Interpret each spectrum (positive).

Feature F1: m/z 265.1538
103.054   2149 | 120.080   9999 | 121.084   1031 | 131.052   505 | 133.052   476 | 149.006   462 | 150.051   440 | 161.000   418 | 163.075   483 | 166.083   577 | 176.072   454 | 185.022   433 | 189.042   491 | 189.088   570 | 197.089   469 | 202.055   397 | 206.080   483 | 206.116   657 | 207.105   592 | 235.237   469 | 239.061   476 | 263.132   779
C14H21N2O3+; most likely C14H20N2O3 as [M+H]+. No structure assigned. Class: Carboxylic acids and derivatives. RT 99 s.
Peak formulas, by exact mass: 206.116 C12H16NO2+ (C2H5NO lost) | 206.080 C11H12NO3+ (C3H9N lost) | 163.075 C10H11O2+ | 120.080 C8H10N+ | 103.054 C8H7+
Ranked candidates for C14H20N2O3 [M+H]+: 2-(butylcarbamoylamino)-3-phenylpropanoic acid, CCCCNC(=O)NC(Cc1ccccc1)C(=O)O, p=0.16 | 2-(butan-2-ylcarbamoylamino)-3-phenylpropanoic acid, CCC(C)NC(=O)NC(Cc1ccccc1)C(=O)O, p=0.04 | Phenamide, CC(C)(N)CC(=O)NC(Cc1ccccc1)C(=O)O, p=0.03 | not listed, p=0.77

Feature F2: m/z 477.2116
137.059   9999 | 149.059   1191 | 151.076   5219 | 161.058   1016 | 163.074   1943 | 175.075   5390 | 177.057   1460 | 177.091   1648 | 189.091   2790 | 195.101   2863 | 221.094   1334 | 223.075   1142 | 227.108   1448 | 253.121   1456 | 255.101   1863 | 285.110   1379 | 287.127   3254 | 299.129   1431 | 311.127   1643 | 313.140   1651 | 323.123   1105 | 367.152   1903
C25H33O9+; most likely C25H32O9 as [M+H]+. No structure assigned. RT 205 s.
Peak formulas, by exact mass: 367.152 C22H23O5+ | 311.127 C19H19O4+ | 299.129 C18H19O4+ | 287.127 C17H19O4+ | 255.101 C16H15O3+ | 253.121 C17H17O2+ | 223.075 C15H11O2+ | 195.101 C11H15O3+ | 189.091 C12H13O2+ | 177.091 C11H13O2+ | 175.075 C11H11O2+ | 163.074 C10H11O2+ | 151.076 C9H11O2+ | 149.059 C9H9O2+ | 137.059 C8H9O2+

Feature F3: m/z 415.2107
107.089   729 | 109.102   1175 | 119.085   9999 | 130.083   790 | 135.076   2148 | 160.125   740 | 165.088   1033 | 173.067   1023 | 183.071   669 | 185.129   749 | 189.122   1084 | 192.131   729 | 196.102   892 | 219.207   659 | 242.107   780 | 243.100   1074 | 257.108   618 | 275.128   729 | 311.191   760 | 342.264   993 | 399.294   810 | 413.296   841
The ion is C24H31O6+. RT 324 s.
Peak formulas, by exact mass: 275.128 C16H19O4+ | 119.085 C9H11+ | 109.102 C8H13+
Ranked candidates for C24H30O6 [M+H]+: Austinoneol, C=C1C2(C)CC3=C(C)C4(C=CC(=O)OC4(C)C)CCC3(C)C1(C(=O)OC)C(=O)C2O, p=0.12 | not listed, p=0.88

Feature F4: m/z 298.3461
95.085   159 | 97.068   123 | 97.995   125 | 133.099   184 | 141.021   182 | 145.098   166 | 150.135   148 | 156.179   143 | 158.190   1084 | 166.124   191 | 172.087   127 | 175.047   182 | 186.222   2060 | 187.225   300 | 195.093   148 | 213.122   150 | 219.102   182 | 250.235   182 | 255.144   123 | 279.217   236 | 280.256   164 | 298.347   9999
The ion is C20H44N+. Class: Organonitrogen compounds. RT 379 s.
Peak formulas, by exact mass: 298.347 C20H44N+ precursor | 186.222 C12H28N+ | 158.190 C10H24N+

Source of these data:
Source: Atta texana
Mass spectrometer: maXis
This injection: setting: fungus garden layer A; method: C18 reversed phase LC, maXis Q-TOF, ESI positive; extract: dichloromethane-methanol (2:1); material: fungus garden
Dataset: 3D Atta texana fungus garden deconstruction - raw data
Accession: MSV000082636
